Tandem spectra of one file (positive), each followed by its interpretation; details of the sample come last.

{"title": 1, "precursor_charge": "1+", "parent_mz": 191.1430, "mz_values": [67.0540,79.0539,81.0696,91.0539,93.0696,95.0852,97.0644,105.0696,107.0852,109.0645,117.0695,119.0852,121.1008,131.0853,133.1009,135.0802,135.1165,145.1008,147.1165,149.0958,173.1321,191.1427], "intensity_values": [0.091,0.150,0.160,0.176,0.222,0.153,0.078,0.133,0.246,0.101,0.114,0.097,0.108,0.507,0.068,0.082,0.075,0.149,0.219,0.068,0.709,1.000], "assignment": ["C5H7+ (loss of C8H12O)","C6H7+ (loss of C7H12O)","C6H9+ (loss of C7H10O)","C7H7+ (loss of C6H12O)","C7H9+ (loss of C6H10O)","C7H11+ (loss of C6H8O)","C6H9O+ (loss of C7H10)","C8H9+ (loss of C5H10O)","C8H11+ (loss of C5H8O)","C7H9O+ (loss of C6H10)","C9H9+ (loss of C4H10O)","C9H11+ (loss of C4H8O)","C9H13+ (loss of C4H6O)","C10H11+ (loss of C3H8O)","C10H13+ (loss of C3H6O)","C9H11O+ (loss of C4H8)","C10H15+ (loss of C3H4O)","C11H13+ (loss of C2H6O)","C11H15+ (loss of C2H4O)","C10H13O+ (loss of C3H6)","C13H17+ (loss of H2O)","C13H19O+ precursor"]}
Result: Level 3: related to the [M+H]+ ion of b-Caryophyllene oxide, C=C1CCC2OC2(C)CCC2C1CC2(C)C, with -C2H6 (-30.0470 Da). (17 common, 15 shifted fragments) That gives C13H18O ([M+H]+). The link is tentative. Retention 9.3 min.

{"title": 2, "precursor_charge": "1+", "parent_mz": 349.2012, "mz_values": [81.0695,93.0696,95.0852,107.0852,109.0645,119.0852,121.1009,133.1008,145.1009,159.1166,173.0958,229.1220,257.1169,257.1533,271.1691,275.1638,289.1429,289.1796,317.1381,317.1745,331.1901,349.2001], "intensity_values": [0.186,0.194,0.211,0.245,0.186,0.207,0.188,0.221,0.190,0.178,0.200,0.226,0.208,0.215,0.217,0.183,0.245,0.285,0.242,0.395,0.243,1.000], "assignment": ["C6H9+","C7H9+","C7H11+","C8H11+","C7H9O+","C9H11+","C9H13+","C10H13+","C11H13+","C12H15+ (loss of C8H14O5)","C12H13O+ (loss of C8H16O4)","C15H17O2+ (loss of C5H12O3)","","C17H21O2+ (loss of C3H8O3)","C18H23O2+ (loss of C2H6O3)","C17H23O3+ (loss of C3H6O2)","C17H21O4+ (loss of C3H8O)","C18H25O3+ (loss of C2H4O2)","","C19H25O4+ (loss of CH4O)","C20H27O4+ (loss of H2O)","C20H29O5+ precursor"]}
Result: Composition C20H29O5+; not identified further. (p = 1.00). Retention 9.3 min.

{"title": 3, "precursor_charge": "1+", "parent_mz": 401.2173, "mz_values": [83.0488,93.0696,101.0594,109.1009,111.0438,119.0852,129.0544,137.0959,147.0650,165.0907,183.1013,201.1119,255.1588,273.1695,281.1534,309.1484,341.1747,369.1693,369.2060,383.1854,383.2216,401.2172], "intensity_values": [0.082,0.025,0.206,0.030,0.601,0.021,0.299,0.040,0.053,0.046,0.133,1.000,0.077,0.076,0.021,0.021,0.032,0.038,0.025,0.034,0.022,0.834], "assignment": ["C5H7O+","","C5H9O2+","","C6H7O2+","","C6H9O3+","C9H13O+","C6H11O4+","C10H13O2+","C10H15O3+","C10H17O4+","C14H23O4+ (loss of C6H10O4)","C14H25O5+ (loss of C6H8O3)","","","","","","","","C20H33O8+ precursor"]}
Result: Composition C20H33O8+; not identified further. (p = 0.99). Retention 9.3 min.

{"title": 4, "precursor_charge": "1+", "parent_mz": 402.2488, "mz_values": [97.1008,109.0645,111.0437,123.0802,125.0594,125.0958,151.0751,153.0544,183.1013,185.0806,201.1119,202.1154,203.1275,265.1797,275.1640,303.1591,307.1903,317.1747,321.1698,335.1854,353.1959,385.2227], "intensity_values": [0.134,0.380,0.150,0.239,0.335,0.215,0.168,0.201,0.204,1.000,0.135,0.133,0.148,0.256,0.117,0.307,0.117,0.146,0.112,0.414,0.185,0.209], "assignment": ["C7H13+","C7H9O+","C6H7O2+","C8H11O+","C7H9O2+","C8H13O+","C9H11O2+","C8H9O3+","C10H15O3+","C9H13O4+","C10H17O4+","","C10H19O4+ (loss of C10H17NO3)","C16H25O3+ (loss of C4H11NO4)","C17H23O3+ (loss of C3H13NO4)","C18H23O4+ (loss of C2H13NO3)","C18H27O4+ (loss of C2H9NO3)","C19H25O4+ (loss of CH11NO3)","C18H25O5+ (loss of C2H11NO2)","C19H27O5+ (loss of CH9NO2)","C19H29O6+ (loss of CH7NO)",""]}
Result: Ion C20H36NO7+, likely [M+NH4]+ of C20H32O7; structure open. (p = 0.98). Retention 9.4 min.

{"title": 5, "precursor_charge": "1+", "parent_mz": 203.1431, "mz_values": [67.0541,79.0541,81.0697,91.0541,93.0697,95.0853,105.0697,107.0854,119.0854,121.1010,129.0697,133.1010,143.0854,147.0803,147.1167,157.1011,159.1167,161.0959,175.1116,175.1479,185.1323,203.1428], "intensity_values": [0.106,0.101,0.158,0.169,0.147,0.167,0.246,0.129,0.307,0.189,0.132,0.234,0.238,0.122,0.230,0.168,0.122,0.157,0.161,0.111,0.305,1.000], "assignment": ["C5H7+ (loss of C9H12O)","C6H7+ (loss of C8H12O)","C6H9+ (loss of C8H10O)","C7H7+ (loss of C7H12O)","C7H9+ (loss of C7H10O)","C7H11+ (loss of C7H8O)","C8H9+ (loss of C6H10O)","C8H11+ (loss of C6H8O)","C9H11+ (loss of C5H8O)","C9H13+ (loss of C5H6O)","C10H9+ (loss of C4H10O)","C10H13+ (loss of C4H6O)","C11H11+ (loss of C3H8O)","C10H11O+ (loss of C4H8)","C11H15+ (loss of C3H4O)","C12H13+ (loss of C2H6O)","C12H15+ (loss of C2H4O)","C11H13O+ (loss of C3H6)","C12H15O+ (loss of C2H4)","C13H19+ (loss of CO)","C14H17+ (loss of H2O)","C14H19O+ precursor"]}
Result: Composition C14H19O+; not identified further. (p = 1.00). Retention 9.4 min.

{"title": 6, "precursor_charge": "1+", "parent_mz": 281.1748, "mz_values": [69.0696,81.0695,93.0696,95.0852,105.0695,107.0852,109.1008,119.0852,121.1008,123.0801,133.1009,137.0958,147.1164,161.0957,165.0907,207.1166,207.1376,221.1321,221.1532,249.1481,263.2003,281.1736], "intensity_values": [0.272,0.355,0.285,0.400,0.233,0.273,0.355,0.275,0.272,0.233,0.278,0.220,0.224,0.238,0.214,0.228,0.244,0.411,0.479,1.000,0.417,0.264], "assignment": ["C5H9+","C6H9+","C7H9+ (loss of C9H16O4)","C7H11+ (loss of C9H14O4)","C8H9+ (loss of C8H16O4)","C8H11+ (loss of C8H14O4)","C8H13+ (loss of C8H12O4)","C9H11+ (loss of C7H14O4)","C9H13+ (loss of C7H12O4)","C8H11O+ (loss of C8H14O3)","C10H13+ (loss of C6H12O4)","C9H13O+ (loss of C7H12O3)","C11H15+ (loss of C5H10O4)","C11H13O+ (loss of C5H12O3)","C10H13O2+ (loss of C6H12O2)","","C13H19O2+ (loss of C3H6O2)","","C14H21O2+ (loss of C2H4O2)","C15H21O3+ (loss of CH4O)","","C16H25O4+ precursor"]}
Result: Composition C16H25O4+; not identified further. (p = 1.00). Retention 9.4 min.

{"title": 7, "precursor_charge": "1+", "parent_mz": 395.3636, "mz_values": [81.0695,93.0696,95.0851,107.0852,109.0645,109.1007,119.0851,121.0643,121.1007,123.0800,135.0801,149.0958,157.1008,161.0957,173.0957,187.1112,197.2008,243.1373,303.1587,335.1632,377.3523,395.3629], "intensity_values": [0.093,0.081,0.124,0.114,0.109,0.093,0.138,0.080,0.102,0.100,0.086,0.084,0.092,0.084,0.111,0.084,0.381,0.089,0.088,0.087,0.357,1.000], "assignment": ["C6H9+","C7H9+","C7H11+","C8H11+","C7H9O+","C8H13+","C9H11+","C8H9O+","C9H13+","C8H11O+","C9H11O+","C10H13O+","C12H13+","C11H13O+","C12H13O+","C13H15O+","C12H25N2+ (loss of C12H22O2)","","","","C24H45N2O+ (loss of H2O)","C24H47N2O2+ precursor"]}
Result: Tentative composition C24H47N2O2+. (p = 0.87). Retention 9.4 min.

{"title": 8, "precursor_charge": "1+", "parent_mz": 318.2277, "mz_values": [81.0698,83.0490,95.0854,97.0647,107.0855,113.0596,121.1011,125.0597,149.1324,167.1430,173.1324,181.1586,183.1167,191.1429,201.1273,209.1535,219.1378,237.1483,241.1796,255.1590,269.1745,286.1800], "intensity_values": [0.028,0.018,0.045,0.038,0.047,0.049,0.017,0.046,0.051,0.371,0.045,0.038,0.022,0.040,0.064,0.086,0.078,0.221,0.046,1.000,0.170,0.031], "assignment": ["","","C7H11+","","C8H11+","C6H9O2+","","C7H9O2+ (loss of C9H23NO3)","C11H17+ (loss of C5H15NO5)","C11H19O+ (loss of C5H13NO4)","C13H17+ (loss of C3H15NO5)","","","","C14H17O+ (loss of C2H15NO4)","C13H21O2+ (loss of C3H11NO3)","C14H19O2+ (loss of C2H13NO3)","C14H21O3+ (loss of C2H11NO2)","C14H25O3+ (loss of C2H7NO2)","C14H23O4+ (loss of C2H9NO)","C15H25O4+ (loss of CH7NO)",""]}
Result: Ion C16H32NO5+, likely [M+NH4]+ of C16H28O5; structure open. (p = 0.97). Retention 9.4 min.
Structure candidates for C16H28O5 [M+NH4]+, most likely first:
- dimethyl 3-oxotetradecanedioate, COC(=O)CCCCCCCCCCC(=O)CC(=O)OC, p=0.33
- other, p=0.67

{"title": 9, "precursor_charge": "1+", "parent_mz": 167.1431, "mz_values": [55.0177,55.0541,67.0540,69.0696,79.0539,81.0696,83.0488,83.0852,84.9594,91.0540,93.0696,95.0488,95.0852,97.0644,107.0489,107.0852,109.0646,111.0802,121.1009,125.0594,139.0751,167.1428], "intensity_values": [0.389,0.290,0.126,0.118,0.250,0.175,1.000,0.066,0.076,0.085,0.245,0.069,0.121,0.397,0.136,0.286,0.070,0.098,0.136,0.086,0.070,0.474], "assignment": ["C3H3O+ (loss of C8H16)","C4H7+ (loss of C7H12O)","C5H7+ (loss of C6H12O)","C5H9+ (loss of C6H10O)","C6H7+ (loss of C5H12O)","C6H9+ (loss of C5H10O)","C5H7O+ (loss of C6H12)","C6H11+ (loss of C5H8O)","","C7H7+ (loss of C4H12O)","C7H9+ (loss of C4H10O)","C6H7O+ (loss of C5H12)","C7H11+ (loss of C4H8O)","C6H9O+ (loss of C5H10)","","C8H11+ (loss of C3H8O)","C7H9O+ (loss of C4H10)","C7H11O+ (loss of C4H8)","C9H13+ (loss of C2H6O)","","","C11H19O+ precursor"]}
Result: Composition C11H19O+; not identified further. (p = 1.00). Retention 9.5 min.

{"title": 10, "precursor_charge": "1+", "parent_mz": 334.2225, "mz_values": [97.1009,101.0594,111.0438,115.0751,119.0853,125.0958,129.0543,129.0907,133.1010,143.0700,147.1165,151.1114,157.1220,161.0806,161.0958,175.1114,179.1064,193.1219,211.1324,225.1481,285.1692,303.1796], "intensity_values": [0.200,0.152,0.528,1.000,0.135,0.280,0.244,0.145,0.282,0.413,0.192,0.124,0.254,0.385,0.124,0.145,0.303,0.368,0.233,0.213,0.209,0.365], "assignment": ["C7H13+","C5H9O2+","C6H7O2+","C6H11O2+","C9H11+","C8H13O+","C6H9O3+","C7H13O2+","C10H13+","C7H11O3+ (loss of C9H21NO3)","C11H15+ (loss of C5H17NO6)","C10H15O+ (loss of C6H17NO5)","C9H17O2+ (loss of C7H15NO4)","C7H13O4+ (loss of C9H19NO2)","C11H13O+ (loss of C5H19NO5)","C12H15O+ (loss of C4H17NO5)","C11H15O2+ (loss of C5H17NO4)","","","C13H21O3+ (loss of C3H11NO3)","C15H25O5+ (loss of CH7NO)","C15H27O6+ (loss of CH5N)"]}
Result: Ion C16H32NO6+, likely [M+NH4]+ of C16H28O6; structure open. (p = 0.97). Retention 9.5 min.

{"title": 11, "precursor_charge": "1+", "parent_mz": 287.1642, "mz_values": [81.0695,119.0851,121.1008,133.1008,143.0851,145.1008,157.1008,159.1164,165.1270,171.1163,185.0956,185.1320,189.0906,199.1112,213.0906,213.1269,213.1633,227.1061,227.1425,255.1738,269.1531,287.1637], "intensity_values": [0.141,0.172,0.142,0.163,0.144,0.163,0.223,0.164,0.147,0.228,0.198,0.239,0.190,0.189,0.164,0.214,0.167,0.248,0.338,0.212,0.190,1.000], "assignment": ["C6H9+","C9H11+ (loss of C9H12O3)","C9H13+ (loss of C9H10O3)","C10H13+ (loss of C8H10O3)","C11H11+ (loss of C7H12O3)","C11H13+ (loss of C7H10O3)","C12H13+ (loss of C6H10O3)","C12H15+ (loss of C6H8O3)","C11H17O+ (loss of C7H6O2)","C13H15+ (loss of C5H8O3)","C13H13O+ (loss of C5H10O2)","C14H17+ (loss of C4H6O3)","C12H13O2+ (loss of C6H10O)","C14H15O+ (loss of C4H8O2)","C14H13O2+ (loss of C4H10O)","C15H17O+ (loss of C3H6O2)","C16H21+ (loss of C2H2O3)","C15H15O2+ (loss of C3H8O)","C16H19O+ (loss of C2H4O2)","","C18H21O2+ (loss of H2O)","C18H23O3+ precursor"]}
Result: Composition C18H23O3+; not identified further. (p = 1.00). Retention 9.5 min.

{"title": 12, "precursor_charge": "1+", "parent_mz": 253.1798, "mz_values": [57.0698,67.0540,69.0697,81.0696,85.0645,91.0540,93.0696,95.0852,105.0697,107.0853,119.0853,123.0801,133.1009,137.0959,161.1323,175.1478,179.1428,193.1584,203.1428,221.1532,235.1688,253.1794], "intensity_values": [0.393,0.226,0.192,0.356,0.285,0.200,0.265,0.473,0.253,0.194,0.590,0.380,0.365,0.643,0.185,0.498,0.333,0.350,0.292,0.683,0.316,1.000], "assignment": ["C4H9+ (loss of C11H16O3)","C5H7+ (loss of C10H18O3)","C5H9+ (loss of C10H16O3)","C6H9+ (loss of C9H16O3)","C5H9O+ (loss of C10H16O2)","C7H7+ (loss of C8H18O3)","C7H9+ (loss of C8H16O3)","C7H11+ (loss of C8H14O3)","C8H9+ (loss of C7H16O3)","C8H11+ (loss of C7H14O3)","C9H11+ (loss of C6H14O3)","C8H11O+ (loss of C7H14O2)","C10H13+ (loss of C5H12O3)","C9H13O+ (loss of C6H12O2)","C12H17+ (loss of C3H8O3)","C13H19+ (loss of C2H6O3)","C12H19O+ (loss of C3H6O2)","C13H21O+ (loss of C2H4O2)","C14H19O+ (loss of CH6O2)","C14H21O2+ (loss of CH4O)","C15H23O2+ (loss of H2O)","C15H25O3+ precursor"]}
Result: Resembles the [M+H]+ spectrum of Methyl jasmonate (CCC=CCC1C(=O)CCC1CC(=O)OC, m/z 225.1485); the precursor differs by +C2H4. 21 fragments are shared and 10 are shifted. So [M+H]+ of C15H24O3. The formula is firmer than the structure. Retention 9.5 min.

{"title": 13, "precursor_charge": "1+", "parent_mz": 356.2796, "mz_values": [69.0696,81.0695,93.0697,95.0852,98.0596,98.0960,99.0801,107.0852,109.0644,109.1009,119.0851,121.1009,123.0802,140.1067,141.0907,158.1173,176.1278,237.1270,289.1794,297.1479,338.2687,356.2793], "intensity_values": [0.041,0.083,0.032,0.115,0.035,0.044,0.082,0.041,0.029,0.039,0.030,0.050,0.074,0.356,0.080,1.000,0.601,0.030,0.052,0.040,0.169,0.376], "assignment": ["C5H9+","C6H9+","","C7H11+","","C6H12N+","C6H11O+","C8H11+","","","","C9H13+","C8H11O+","C8H14NO+","C8H13O2+","C8H16NO2+ (loss of C12H22O2)","C8H18NO3+ (loss of C12H20O)","","","","C20H36NO3+ (loss of H2O)","C20H38NO4+ precursor"]}
Result: Composition C20H38NO4+; not identified further. (p = 1.00). Retention 9.5 min.

{"title": 14, "precursor_charge": "1+", "parent_mz": 239.1642, "mz_values": [55.0541,67.0539,69.0696,79.0539,81.0695,83.0852,91.0539,93.0696,95.0852,97.0644,97.1009,105.0695,107.0852,109.1008,119.0852,121.1008,123.0801,133.1008,137.0958,151.1114,175.1477,185.1321], "intensity_values": [0.487,0.450,0.461,0.252,0.703,0.363,0.347,0.561,1.000,0.260,0.266,0.299,0.290,0.542,0.862,0.267,0.576,0.430,0.337,0.211,0.702,0.238], "assignment": ["C4H7+ (loss of C10H16O3)","C5H7+ (loss of C9H16O3)","C5H9+ (loss of C9H14O3)","C6H7+ (loss of C8H16O3)","C6H9+ (loss of C8H14O3)","C6H11+ (loss of C8H12O3)","C7H7+ (loss of C7H16O3)","C7H9+ (loss of C7H14O3)","C7H11+ (loss of C7H12O3)","C6H9O+ (loss of C8H14O2)","C7H13+ (loss of C7H10O3)","C8H9+ (loss of C6H14O3)","C8H11+ (loss of C6H12O3)","C8H13+ (loss of C6H10O3)","C9H11+ (loss of C5H12O3)","C9H13+ (loss of C5H10O3)","C8H11O+ (loss of C6H12O2)","C10H13+ (loss of C4H10O3)","C9H13O+ (loss of C5H10O2)","C10H15O+ (loss of C4H8O2)","C13H19+ (loss of CH2O2 + H2O)",""]}
Result: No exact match. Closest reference: FA 13:1;O2 ([M+H-H2O]+ 227.1642), shifted by +12.0000 (+C). 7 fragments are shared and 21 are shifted. Ion formula C14H23O3+. The link is tentative. Retention 9.6 min.

{"title": 15, "precursor_charge": "1+", "parent_mz": 265.1798, "mz_values": [67.0540,69.0696,79.0539,81.0695,93.0695,95.0488,95.0852,105.0695,107.0852,109.0645,109.1009,121.1008,131.0852,133.1008,135.0801,135.1165,145.1008,173.1320,187.1476,205.1583,233.1530,265.1794], "intensity_values": [0.365,0.207,0.193,0.557,0.289,1.000,0.602,0.178,0.294,0.359,0.365,0.257,0.225,0.185,0.247,0.203,0.252,0.180,0.224,0.177,0.298,0.757], "assignment": ["C5H7+ (loss of C11H18O3)","C5H9+ (loss of C11H16O3)","C6H7+ (loss of C10H18O3)","C6H9+ (loss of C10H16O3)","C7H9+ (loss of C9H16O3)","C6H7O+ (loss of C10H18O2)","C7H11+ (loss of C9H14O3)","C8H9+ (loss of C8H16O3)","C8H11+ (loss of C8H14O3)","C7H9O+ (loss of C9H16O2)","C8H13+ (loss of C8H12O3)","C9H13+ (loss of C7H12O3)","C10H11+ (loss of C6H14O3)","C10H13+ (loss of C6H12O3)","C9H11O+ (loss of C7H14O2)","C10H15+ (loss of C6H10O3)","C11H13+ (loss of C5H12O3)","","","","","C16H25O3+ precursor"]}
Result: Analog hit: FA 18:3;O2 | [M+H-H2O]+ | delta -28.0313 | -C2H4. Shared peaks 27, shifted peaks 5. That gives C16H25O3+. The scaffold is a hypothesis. Retention 9.6 min.

{"title": 16, "precursor_charge": "1+", "parent_mz": 315.2167, "mz_values": [67.0539,81.0694,93.0695,95.0851,107.0850,109.1007,119.0851,121.1006,123.0798,145.1007,157.1007,159.1163,187.1474,205.1581,213.1266,227.1420,237.1842,241.1214,255.1371,257.1162,283.1319,297.1842], "intensity_values": [0.298,0.531,0.238,1.000,0.323,0.295,0.246,0.391,0.217,0.227,0.228,0.221,0.854,0.709,0.214,0.206,0.329,0.268,0.409,0.225,0.312,0.272], "assignment": ["C5H7+","C6H9+","C7H9+","C7H11+","C8H11+","C8H13+","C9H11+ (loss of C8H20O5)","C9H13+ (loss of C8H18O5)","C8H11O+ (loss of C9H20O4)","C11H13+ (loss of C6H18O5)","C12H13+ (loss of C5H18O5)","C12H15+ (loss of C5H16O5)","C14H19+ (loss of C3H12O5)","C14H21O+ (loss of C3H10O4)","C15H17O+ (loss of C2H14O4)","C16H19O+ (loss of CH12O4)","C15H25O2+ (loss of C2H6O3)","","","","",""]}
Result: Ion C17H31O5+, likely [M+H]+ of C17H30O5; structure open. (p = 0.93). Retention 9.7 min.

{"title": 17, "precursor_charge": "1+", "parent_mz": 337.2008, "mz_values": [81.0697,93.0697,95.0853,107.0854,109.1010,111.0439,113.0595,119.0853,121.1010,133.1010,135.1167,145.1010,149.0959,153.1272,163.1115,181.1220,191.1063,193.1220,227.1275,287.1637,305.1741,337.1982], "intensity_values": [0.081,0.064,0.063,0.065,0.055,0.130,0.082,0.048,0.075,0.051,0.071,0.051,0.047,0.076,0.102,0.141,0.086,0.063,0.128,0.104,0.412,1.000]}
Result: No confident match or formula. Retention 9.7 min.

{"title": 18, "precursor_charge": "1+", "parent_mz": 237.1850, "mz_values": [55.0542,67.0541,69.0697,79.0540,81.0697,91.0540,93.0697,95.0853,105.0697,107.0854,109.1010,119.0854,121.1010,123.0803,131.0854,135.1167,145.1010,159.1168,163.1480,187.1480,205.1587,237.1850], "intensity_values": [0.121,1.000,0.144,0.196,0.857,0.102,0.296,0.915,0.114,0.305,0.365,0.137,0.414,0.097,0.176,0.103,0.230,0.113,0.187,0.346,0.166,0.110], "assignment": ["C4H7+ (loss of C11H18O2)","C5H7+ (loss of C10H18O2)","C5H9+ (loss of C10H16O2)","C6H7+ (loss of C9H18O2)","C6H9+ (loss of C9H16O2)","C7H7+ (loss of C8H18O2)","C7H9+ (loss of C8H16O2)","C7H11+ (loss of C8H14O2)","C8H9+ (loss of C7H16O2)","C8H11+ (loss of C7H14O2)","C8H13+ (loss of C7H12O2)","C9H11+ (loss of C6H14O2)","C9H13+ (loss of C6H12O2)","C8H11O+ (loss of C7H14O)","","C10H15+ (loss of C5H10O2)","","C12H15+ (loss of C3H10O2)","C12H19+ (loss of C3H6O2)","C14H19+ (loss of CH6O2)","C14H21O+ (loss of CH4O)","C15H25O2+ precursor"]}
Result: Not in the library, but it fragments like FA 18:3 methyl ester offset by -56.0626 = -C4H8. (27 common, 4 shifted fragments) Formula C15H24O2, [M+H]+. Reads as C4H8 fewer (shorter chain). The link is tentative. Co-elutes with scan 16, which gives this ion as a fragment: possibly formed in the source. Retention 9.7 min.

{"title": 19, "precursor_charge": "1+", "parent_mz": 285.2061, "mz_values": [69.0697,81.0696,91.0540,93.0697,95.0853,107.0854,109.1010,119.0853,121.1010,123.0802,133.1010,137.0959,147.1166,151.1115,189.1635,199.1479,207.1741,217.1584,235.1689,253.1796,267.1951,271.1900], "intensity_values": [0.052,0.061,0.041,0.043,0.086,0.050,0.072,0.084,0.045,0.071,0.151,0.076,0.060,0.069,0.250,0.076,0.167,0.127,1.000,0.128,0.053,0.045], "assignment": ["C5H9+","C6H9+","C7H7+ (loss of C9H22O4)","C7H9+ (loss of C9H20O4)","C7H11+ (loss of C9H18O4)","C8H11+ (loss of C8H18O4)","C8H13+ (loss of C8H16O4)","C9H11+ (loss of C7H18O4)","C9H13+ (loss of C7H16O4)","C8H11O+ (loss of C8H18O3)","C10H13+ (loss of C6H16O4)","C9H13O+ (loss of C7H16O3)","C11H15+ (loss of C5H14O4)","C10H15O+ (loss of C6H14O3)","C14H21+ (loss of C2H8O4)","C15H19+ (loss of CH10O4)","C14H23O+ (loss of C2H6O3)","C15H21O+ (loss of CH8O3)","C15H23O2+ (loss of CH6O2)","C15H25O3+ (loss of CH4O)","C16H27O3+ (loss of H2O)","C15H27O4+ (loss of CH2)"]}
Result: Ion C16H29O4+, likely [M+H]+ of C16H28O4; structure open. (p = 0.87). Retention 9.7 min.

{"title": 20, "precursor_charge": "1+", "parent_mz": 245.1536, "mz_values": [69.0696,93.0695,105.0696,107.0852,119.0852,129.0696,131.0853,133.1009,143.0852,145.1009,157.1009,159.1165,161.0958,171.1164,185.0957,185.1321,189.0906,199.1478,203.1063,217.1584,227.1426,245.1532], "intensity_values": [0.098,0.085,0.111,0.086,0.118,0.107,0.102,0.120,0.213,0.145,0.362,0.101,0.099,0.306,0.191,0.287,0.092,0.372,0.086,0.115,0.149,1.000], "assignment": ["C5H9+ (loss of C11H12O2)","C7H9+ (loss of C9H12O2)","C8H9+ (loss of C8H12O2)","C8H11+ (loss of C8H10O2)","C9H11+ (loss of C7H10O2)","C10H9+ (loss of C6H12O2)","C10H11+ (loss of C6H10O2)","C10H13+ (loss of C6H8O2)","C11H11+ (loss of C5H10O2)","C11H13+ (loss of C5H8O2)","C12H13+ (loss of C4H8O2)","C12H15+ (loss of C4H6O2)","C11H13O+ (loss of C5H8O)","C13H15+ (loss of C3H6O2)","C13H13O+ (loss of C3H8O)","C14H17+ (loss of C2H4O2)","C12H13O2+ (loss of C4H8)","C15H19+ (loss of CH2O2)","C13H15O2+ (loss of C3H6)","C15H21O+ (loss of CO)","C16H19O+ (loss of H2O)","C16H21O2+ precursor"]}
Result: Composition C16H21O2+; not identified further. (p = 1.00). Retention 9.8 min.

{"title": 21, "precursor_charge": "1+", "parent_mz": 301.1799, "mz_values": [81.0695,95.0851,107.0851,109.1008,119.0851,133.1008,145.1008,157.1008,159.1163,171.1163,185.0956,185.1320,199.1112,213.1270,227.1062,227.1424,241.1217,241.1582,269.1166,269.1531,283.1688,301.1793], "intensity_values": [0.174,0.163,0.160,0.142,0.218,0.188,0.139,0.181,0.135,0.172,0.222,0.135,0.186,0.169,0.177,0.257,0.289,0.277,0.137,0.285,0.184,1.000], "assignment": ["C6H9+","C7H11+","C8H11+ (loss of C11H14O3)","C8H13+ (loss of C11H12O3)","C9H11+ (loss of C10H14O3)","C10H13+ (loss of C9H12O3)","C11H13+ (loss of C8H12O3)","C12H13+ (loss of C7H12O3)","C12H15+ (loss of C7H10O3)","C13H15+ (loss of C6H10O3)","C13H13O+ (loss of C6H12O2)","C14H17+ (loss of C5H8O3)","C14H15O+ (loss of C5H10O2)","C15H17O+ (loss of C4H8O2)","C15H15O2+ (loss of C4H10O)","C16H19O+ (loss of C3H6O2)","C16H17O2+ (loss of C3H8O)","C17H21O+ (loss of C2H4O2)","","C18H21O2+ (loss of CH4O)","C19H23O2+ (loss of H2O)","C19H25O3+ precursor"]}
Result: Composition C19H25O3+; not identified further. (p = 1.00). Retention 9.8 min.

{"title": 22, "precursor_charge": "1+", "parent_mz": 323.1854, "mz_values": [111.0440,111.0804,115.0388,125.0596,135.0440,149.0960,153.0545,163.1117,181.0493,181.1221,191.1065,209.1171,219.1013,237.1119,251.1275,265.1796,269.1381,293.1744], "intensity_values": [0.064,0.012,0.037,0.014,0.011,0.016,0.100,0.018,0.050,0.027,0.063,1.000,0.030,0.840,0.029,0.013,0.204,0.072], "assignment": ["C6H7O2+","","","","","","C8H9O3+ (loss of C10H18O2)","","C9H9O4+ (loss of C9H18O)","","C12H15O2+ (loss of C6H12O3)","C12H17O3+ (loss of C6H10O2)","","C13H17O4+ (loss of C5H10O)","","","C14H21O5+ (loss of C4H6)","C17H25O4+ (loss of CH2O)"]}
Result: Tentative composition C18H27O5+. (p = 0.63). Retention 9.8 min.

{"title": 23, "precursor_charge": "1+", "parent_mz": 263.1642, "mz_values": [67.0539,69.0696,81.0695,93.0695,95.0852,105.0696,107.0852,109.1009,119.0852,121.1009,133.1009,135.1165,147.1165,151.0750,161.1322,189.1271,189.1634,203.1063,203.1428,235.1688,245.1532,263.1638], "intensity_values": [0.176,0.221,0.274,0.310,0.342,0.192,0.332,0.201,0.327,0.352,0.326,0.227,0.250,0.218,0.176,0.178,0.261,0.175,0.218,0.466,0.231,1.000], "assignment": ["C5H7+ (loss of C11H16O3)","C5H9+ (loss of C11H14O3)","C6H9+ (loss of C10H14O3)","C7H9+ (loss of C9H14O3)","C7H11+ (loss of C9H12O3)","C8H9+ (loss of C8H14O3)","C8H11+ (loss of C8H12O3)","C8H13+ (loss of C8H10O3)","C9H11+ (loss of C7H12O3)","C9H13+ (loss of C7H10O3)","C10H13+ (loss of C6H10O3)","C10H15+ (loss of C6H8O3)","C11H15+ (loss of C5H8O3)","C9H11O2+ (loss of C7H12O)","C12H17+ (loss of C4H6O3)","C13H17O+ (loss of C3H6O2)","C14H21+ (loss of C2H2O3)","C13H15O2+ (loss of C3H8O)","C14H19O+ (loss of C2H4O2)","C15H23O2+ (loss of CO)","C16H21O2+ (loss of H2O)","C16H23O3+ precursor"]}
Result: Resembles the [M+H-H2O]+ spectrum of Walleminone (C=C1CC(O)C(O)C(C)C(=O)CC2C1CC2(C)C, m/z 235.1693); the precursor differs by +CO. (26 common, 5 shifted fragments) Ion formula C16H23O3+. Treat the relationship as a lead only. Retention 9.8 min.

{"title": 24, "precursor_charge": "1+", "parent_mz": 348.2382, "mz_values": [69.0696,83.0852,97.0644,97.1008,107.0852,111.0437,111.0801,115.0750,125.0594,125.0958,129.0907,135.0802,143.0699,143.1063,157.0856,157.1220,161.0806,175.0961,189.1117,203.1275,281.1740,317.1956], "intensity_values": [0.556,0.252,0.210,0.313,0.101,0.110,0.735,0.098,0.764,0.504,1.000,0.076,0.971,0.282,0.421,0.242,0.135,0.950,0.258,0.547,0.077,0.191], "assignment": ["C5H9+","C6H11+","C6H9O+","C7H13+","C8H11+","C6H7O2+","C7H11O+","C6H11O2+","C7H9O2+","C8H13O+","C7H13O2+","C9H11O+","C7H11O3+","C8H15O2+","C8H13O3+ (loss of C9H21NO3)","C9H17O2+ (loss of C8H17NO4)","C7H13O4+ (loss of C10H21NO2)","C8H15O4+ (loss of C9H19NO2)","C9H17O4+ (loss of C8H17NO2)","C10H19O4+ (loss of C7H15NO2)","C16H25O4+ (loss of CH9NO2)","C16H29O6+ (loss of CH5N)"]}
Result: Ion C17H34NO6+, likely [M+NH4]+ of C17H30O6; structure open. (p = 0.74). Retention 9.8 min.

{"title": 25, "precursor_charge": "1+", "parent_mz": 299.2217, "mz_values": [57.0697,67.0540,69.0696,81.0696,85.0645,93.0696,95.0852,99.0801,105.0696,107.0852,109.1009,119.0852,121.1009,123.0801,133.1010,137.0959,141.0907,147.1165,225.1270,239.1426,249.1847,267.1952], "intensity_values": [0.115,0.073,0.089,0.212,0.136,0.087,0.174,0.133,0.075,0.087,0.084,0.085,0.098,0.111,0.083,0.141,0.080,0.080,0.087,0.112,0.541,1.000], "assignment": ["C4H9+","C5H7+","C5H9+","C6H9+","C5H9O+","C7H9+","C7H11+","C6H11O+","C8H9+ (loss of C9H22O4)","C8H11+ (loss of C9H20O4)","C8H13+ (loss of C9H18O4)","C9H11+ (loss of C8H20O4)","C9H13+ (loss of C8H18O4)","C8H11O+ (loss of C9H20O3)","C10H13+ (loss of C7H18O4)","C9H13O+ (loss of C8H18O3)","C8H13O2+ (loss of C9H18O2)","C11H15+ (loss of C6H16O4)","","","C16H25O2+ (loss of CH6O2)","C16H27O3+ (loss of CH4O)"]}
Result: Ion C17H31O4+, likely [M+H]+ of C17H30O4; structure open. (p = 0.96). Retention 9.9 min.

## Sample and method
Mass spectrometer: Orbitrap Fusion Lumos
Preparation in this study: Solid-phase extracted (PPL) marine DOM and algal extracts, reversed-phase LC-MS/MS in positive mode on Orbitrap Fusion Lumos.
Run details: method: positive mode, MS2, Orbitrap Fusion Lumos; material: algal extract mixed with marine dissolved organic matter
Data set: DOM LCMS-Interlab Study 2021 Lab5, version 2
